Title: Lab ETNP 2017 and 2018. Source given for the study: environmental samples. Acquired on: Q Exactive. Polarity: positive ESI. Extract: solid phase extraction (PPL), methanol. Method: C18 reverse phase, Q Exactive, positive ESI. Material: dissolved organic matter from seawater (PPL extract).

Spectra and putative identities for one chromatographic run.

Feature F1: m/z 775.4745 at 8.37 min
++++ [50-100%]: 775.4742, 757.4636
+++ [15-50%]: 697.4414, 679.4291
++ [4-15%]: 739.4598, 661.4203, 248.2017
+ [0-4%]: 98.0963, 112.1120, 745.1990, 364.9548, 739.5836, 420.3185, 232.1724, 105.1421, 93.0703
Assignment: No confident match or formula.

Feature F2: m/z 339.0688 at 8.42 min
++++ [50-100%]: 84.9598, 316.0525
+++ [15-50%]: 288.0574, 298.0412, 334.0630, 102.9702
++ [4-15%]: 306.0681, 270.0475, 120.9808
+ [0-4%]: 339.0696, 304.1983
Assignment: No confident match or formula.

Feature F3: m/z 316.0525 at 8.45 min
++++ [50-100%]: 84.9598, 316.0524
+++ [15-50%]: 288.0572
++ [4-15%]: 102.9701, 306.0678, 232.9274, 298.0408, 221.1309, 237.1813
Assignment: Not annotated.

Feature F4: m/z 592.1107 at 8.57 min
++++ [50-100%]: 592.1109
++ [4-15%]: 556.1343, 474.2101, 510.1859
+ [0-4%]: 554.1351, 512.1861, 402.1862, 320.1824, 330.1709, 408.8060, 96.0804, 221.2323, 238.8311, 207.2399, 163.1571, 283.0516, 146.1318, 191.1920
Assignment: No confident match or formula.

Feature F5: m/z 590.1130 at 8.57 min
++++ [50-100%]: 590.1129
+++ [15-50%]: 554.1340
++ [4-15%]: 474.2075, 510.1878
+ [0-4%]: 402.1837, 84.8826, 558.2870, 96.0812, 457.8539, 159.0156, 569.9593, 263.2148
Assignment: No annotation.

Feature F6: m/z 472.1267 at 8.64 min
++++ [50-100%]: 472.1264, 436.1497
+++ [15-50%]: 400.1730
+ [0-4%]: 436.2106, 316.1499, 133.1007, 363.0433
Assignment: Unassigned.

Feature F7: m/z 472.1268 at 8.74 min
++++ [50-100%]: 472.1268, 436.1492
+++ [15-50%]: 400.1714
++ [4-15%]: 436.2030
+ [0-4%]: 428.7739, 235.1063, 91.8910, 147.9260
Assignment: Unassigned.

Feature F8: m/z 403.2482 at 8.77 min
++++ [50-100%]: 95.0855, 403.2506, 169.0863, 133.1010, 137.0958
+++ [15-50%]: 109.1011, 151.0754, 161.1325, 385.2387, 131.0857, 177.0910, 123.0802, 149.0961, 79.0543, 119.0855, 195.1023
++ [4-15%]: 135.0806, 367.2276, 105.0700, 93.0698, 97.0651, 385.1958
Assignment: Unknown.

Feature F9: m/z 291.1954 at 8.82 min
++++ [50-100%]: 273.1850 [C18H25O2+ (loss of H2O)], 291.1951 [precursor], 215.1431 [C15H19O+ (loss of C3H8O2)]
+++ [15-50%]: 151.0753 [C9H11O2+ (loss of C9H16O)], 243.2512, 207.1381 [C13H19O2+ (loss of C5H8O)], 255.1737 [C18H23O+ (loss of 2 H2O)], 173.1326 [C13H17+ (loss of C5H10O3)], 231.1745 [C16H23O+ (loss of C2H4O2)], 177.0916 [C11H13O2+ (loss of C7H14O)], 189.1272 [C13H17O+ (loss of C5H10O2)], 97.0648 [C6H9O+ (loss of C12H18O2)], 233.1542 [C15H21O2+ (loss of C3H6O)]
++ [4-15%]: 111.0802 [C7H11O+ (loss of C11H16O2)], 119.0854 [C9H11+ (loss of C9H16O3)], 187.1112 [C13H15O+ (loss of C5H12O2)], 171.1175 [C13H15+ (loss of C5H12O3)], 175.1116 [C12H15O+ (loss of C6H12O2)], 81.0700 [C6H9+], 217.1218 [C14H17O2+ (loss of C4H10O)], 187.1481 [C14H19+ (loss of C4H8O3)], 135.0801 [C9H11O+ (loss of C9H16O2)]
Assignment: Ion formula C18H27O3+; adduct and structure open. (p = 1.00)

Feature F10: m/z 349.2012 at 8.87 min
++++ [50-100%]: 257.1535 [C17H21O2+ (loss of C3H8O3)], 349.2000 [precursor], 331.1906 [C20H27O4+ (loss of H2O)], 203.1064 [C13H15O2+ (loss of C7H14O3)], 219.1018 [C13H15O3+ (loss of C7H14O2)], 193.0858 [C11H13O3+ (loss of C9H16O2)]
+++ [15-50%]: 275.1638 [C17H23O3+ (loss of C3H6O2)], 285.1846 [C19H25O2+ (loss of CH2O2 + H2O)], 221.1167 [C13H17O3+ (loss of C7H12O2)], 265.1068 [C14H17O5+ (loss of C6H12)], 313.1792 [C20H25O3+ (loss of 2 H2O)], 303.1944, 247.0970 [C14H15O4+ (loss of C6H14O)], 211.1474 [C16H19+ (loss of C4H10O5)], 229.1225 [C15H17O2+ (loss of C5H12O3)], 261.1475, 173.0962 [C12H13O+ (loss of C8H16O4)], 107.0855 [C8H11+], 163.1117 [C11H15O+ (loss of C9H14O4)], 276.1713 [C17H24O3+•], 197.1325 [C15H17+ (loss of C5H12O5)], 269.1894 [C19H25O+ (loss of CH4O4)]
Assignment: Ion formula C20H29O5+; adduct and structure open. (p = 1.00)

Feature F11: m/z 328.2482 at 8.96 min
++++ [50-100%]: 158.1177 [C8H16NO2+ (loss of C10H18O2)]
+++ [15-50%]: 176.1282 [C8H18NO3+ (loss of C10H16O)], 328.2479 [precursor], 140.1069 [C8H14NO+ (loss of C10H20O3)]
++ [4-15%]: 310.2376 [C18H32NO3+ (loss of H2O)], 95.0855, 99.0806, 123.0802 [C8H11O+], 287.1610, 81.0702
+ [0-4%]: 141.0912, 98.0602
Assignment: Level 3: C18H33NO4 | [M+H]+ | CC(C)CC1NC(=O)CCCCCCCC(C)OC(=O)CC1O or isomer

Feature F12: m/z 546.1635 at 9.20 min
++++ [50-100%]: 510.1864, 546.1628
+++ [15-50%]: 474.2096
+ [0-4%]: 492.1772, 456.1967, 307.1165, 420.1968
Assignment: Unknown.

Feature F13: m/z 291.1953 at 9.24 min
++++ [50-100%]: 149.0962 [C10H13O+ (loss of C8H14O2)], 291.1948 [precursor], 207.1383 [C13H19O2+ (loss of C5H8O)]
+++ [15-50%]: 273.1841 [C18H25O2+ (loss of H2O)], 175.1116 [C12H15O+ (loss of C6H12O2)], 233.1536 [C15H21O2+ (loss of C3H6O)], 189.1273 [C13H17O+ (loss of C5H10O2)], 215.1435 [C15H19O+ (loss of C3H8O2)], 109.1012 [C8H13+ (loss of C10H14O3)], 107.0856 [C8H11+ (loss of C10H16O3)], 135.0801 [C9H11O+ (loss of C9H16O2)], 145.1013 [C11H13+ (loss of C7H14O3)], 133.1014 [C10H13+ (loss of C8H14O3)], 171.1169 [C13H15+ (loss of C5H12O3)]
++ [4-15%]: 131.0856 [C10H11+ (loss of C8H16O3)], 213.1639 [C16H21+ (loss of C2H6O3)], 121.1012 [C9H13+ (loss of C9H14O3)], 113.0959 [C7H13O+ (loss of C11H14O2)], 111.0803 [C7H11O+ (loss of C11H16O2)], 83.0493 [C5H7O+], 137.0964 [C9H13O+ (loss of C9H14O2)], 157.1014 [C12H13+ (loss of C6H14O3)]
Assignment: Ion formula C18H27O3+; adduct and structure open. (p = 1.00)

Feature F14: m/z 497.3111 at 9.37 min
++++ [50-100%]: 109.1012 [C8H13+], 393.2276 [C22H33O6+ (loss of C5H12O2)]
+++ [15-50%]: 461.2896 [C27H41O6+ (loss of 2 H2O)], 193.1588 [C13H21O+], 83.0493 [C5H7O+], 145.1013 [C11H13+], 229.1225 [C15H17O2+], 151.1118 [C10H15O+], 205.1226 [C13H17O2+], 81.0701 [C6H9+], 303.1947 [C19H27O3+ (loss of C8H18O5)], 93.0700 [C7H9+], 107.0855 [C8H11+], 285.1853, 159.1169 [C12H15+], 123.1168 [C9H15+], 247.1331 [C15H19O3+], 187.1118 [C13H15O+]
++ [4-15%]: 201.1273 [C14H17O+], 133.0645 [C9H9O+], 109.0647 [C7H9O+], 105.0700 [C8H9+]
Assignment: Ion formula C27H45O8+; adduct and structure open. (p = 0.98)

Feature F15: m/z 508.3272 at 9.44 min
++++ [50-100%]: 104.1070 [C5H14NO+], 508.3274 [precursor]
+++ [15-50%]: 132.1019 [C6H14NO2+]
++ [4-15%]: 86.0965 [C5H12N+], 178.1075 [C7H16NO4+]
Assignment: Ion formula C28H46NO7+; adduct and structure open. (p = 0.93)

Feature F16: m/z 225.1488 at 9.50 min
++++ [50-100%]: 207.1381 [C13H19O2+ (loss of H2O)]
+++ [15-50%]: 107.0855 [C8H11+ (loss of C5H10O3)], 123.0802 [C8H11O+ (loss of C5H10O2)], 225.1489 [precursor], 147.1169 [C11H15+ (loss of C2H6O3)], 165.1274 [C11H17O+ (loss of C2H4O2)], 125.0962 [C8H13O+ (loss of C5H8O2)]
++ [4-15%]: 119.0855 [C9H11+ (loss of C4H10O3)], 189.1274 [C13H17O+ (loss of 2 H2O)], 121.1011 [C9H13+ (loss of C4H8O3)], 163.1117 [C11H15O+ (loss of C2H6O2)], 99.0442 [C5H7O2+ (loss of C8H14O)], 149.0959 [C10H13O+ (loss of C3H8O2)], 137.0959 [C9H13O+ (loss of C4H8O2)], 95.0854 [C7H11+ (loss of C6H10O3)], 109.1013 [C8H13+ (loss of C5H8O3)], 151.0756 [C9H11O2+ (loss of C4H10O)], 81.0700 [C6H9+ (loss of C7H12O3)], 109.0647 [C7H9O+ (loss of C6H12O2)], 123.1168 [C9H15+ (loss of C4H6O3)], 109.0285 [C6H5O2+ (loss of C7H16O)], 95.0491 [C6H7O+ (loss of C7H14O2)]
Assignment: C13H21O3+; most likely C13H20O3 as [M+H]+. No structure assigned. (p = 0.94)

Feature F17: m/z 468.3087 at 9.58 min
++++ [50-100%]: 184.0734 [C5H15NO4P+]
++ [4-15%]: 86.0966 [C5H12N+]
+ [0-4%]: 236.1491, 125.0001
Assignment: Ion formula C22H47NO7P+; adduct and structure open. Class: Glycerophospholipids. (p = 1.00)

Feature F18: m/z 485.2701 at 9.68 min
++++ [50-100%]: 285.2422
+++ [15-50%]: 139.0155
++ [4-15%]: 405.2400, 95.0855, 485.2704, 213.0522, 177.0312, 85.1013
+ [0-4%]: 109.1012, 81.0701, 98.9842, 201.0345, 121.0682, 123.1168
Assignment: No annotation.

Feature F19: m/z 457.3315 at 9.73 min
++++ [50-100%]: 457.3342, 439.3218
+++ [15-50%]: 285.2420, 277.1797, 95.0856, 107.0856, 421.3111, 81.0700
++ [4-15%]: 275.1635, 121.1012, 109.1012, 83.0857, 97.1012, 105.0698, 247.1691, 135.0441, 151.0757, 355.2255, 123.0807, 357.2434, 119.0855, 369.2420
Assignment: No confident match or formula.

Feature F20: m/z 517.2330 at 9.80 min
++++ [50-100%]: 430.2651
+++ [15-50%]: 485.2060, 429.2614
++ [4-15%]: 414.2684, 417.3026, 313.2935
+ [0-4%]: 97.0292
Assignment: No confident match or formula.

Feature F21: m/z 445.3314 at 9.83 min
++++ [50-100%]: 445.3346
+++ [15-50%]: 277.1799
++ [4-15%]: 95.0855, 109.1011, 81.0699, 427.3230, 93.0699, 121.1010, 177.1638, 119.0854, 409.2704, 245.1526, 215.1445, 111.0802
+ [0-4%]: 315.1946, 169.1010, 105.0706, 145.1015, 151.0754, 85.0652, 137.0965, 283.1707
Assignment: Unknown.

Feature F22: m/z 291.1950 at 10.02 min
++++ [50-100%]: 291.1938 [precursor], 191.1428 [C13H19O+ (loss of C5H8O2)]
+++ [15-50%]: 273.1854 [C18H25O2+ (loss of H2O)], 133.1013 [C10H13+ (loss of C8H14O3)]
++ [4-15%]: 119.0859 [C9H11+ (loss of C9H16O3)], 109.1013 [C8H13+ (loss of C10H14O3)], 135.0805 [C9H11O+ (loss of C9H16O2)], 121.1010 [C9H13+ (loss of C9H14O3)], 173.1327 [C13H17+ (loss of C5H10O3)], 105.0701 [C8H9+ (loss of C10H18O3)], 145.1012 [C11H13+ (loss of C7H14O3)], 93.0698 [C7H9+ (loss of C11H18O3)], 147.1169 [C11H15+ (loss of C7H12O3)], 121.0648 [C8H9O+ (loss of C10H18O2)], 95.0849 [C7H11+ (loss of C11H16O3)], 245.1909 [C17H25O+ (loss of CH2O2)], 231.1400, 171.1154, 231.1767, 187.1478 [C14H19+ (loss of C4H8O3)], 159.1169 [C12H15+ (loss of C6H12O3)], 107.0855 [C8H11+ (loss of C10H16O3)]
Assignment: Ion formula C18H27O3+; adduct and structure open. (p = 1.00)

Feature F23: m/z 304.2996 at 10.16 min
++++ [50-100%]: 304.2994 [precursor]
+++ [15-50%]: 91.0543 [C7H7+], 212.2371 [C14H30N+ (loss of C7H8)]
+ [0-4%]: 90.9767, 95.0855 [C7H11+], 286.2237, 81.0698, 79.0543, 268.2144, 107.0851, 191.1436, 147.1167, 93.0697, 109.1017, 160.1195, 124.1199, 119.0857
Assignment: [M]+ of C21H38N: Benzododecinium, CCCCCCCCCCCC[N+](C)(C)Cc1ccccc1, or an isomer much like it. (p = 0.95).
Chance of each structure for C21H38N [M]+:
- Benzododecinium, CCCCCCCCCCCC[N+](C)(C)Cc1ccccc1: 0.95
- something else: 0.05

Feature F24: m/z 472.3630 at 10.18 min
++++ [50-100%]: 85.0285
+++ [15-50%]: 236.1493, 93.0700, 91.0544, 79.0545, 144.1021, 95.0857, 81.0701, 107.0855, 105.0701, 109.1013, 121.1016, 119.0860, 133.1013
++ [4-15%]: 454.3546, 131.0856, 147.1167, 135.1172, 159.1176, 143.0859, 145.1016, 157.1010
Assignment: Unknown.

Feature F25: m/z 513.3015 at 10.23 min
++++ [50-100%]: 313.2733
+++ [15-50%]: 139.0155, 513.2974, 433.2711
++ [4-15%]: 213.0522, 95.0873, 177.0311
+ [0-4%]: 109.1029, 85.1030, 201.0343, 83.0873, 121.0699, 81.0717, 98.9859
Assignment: Not annotated.
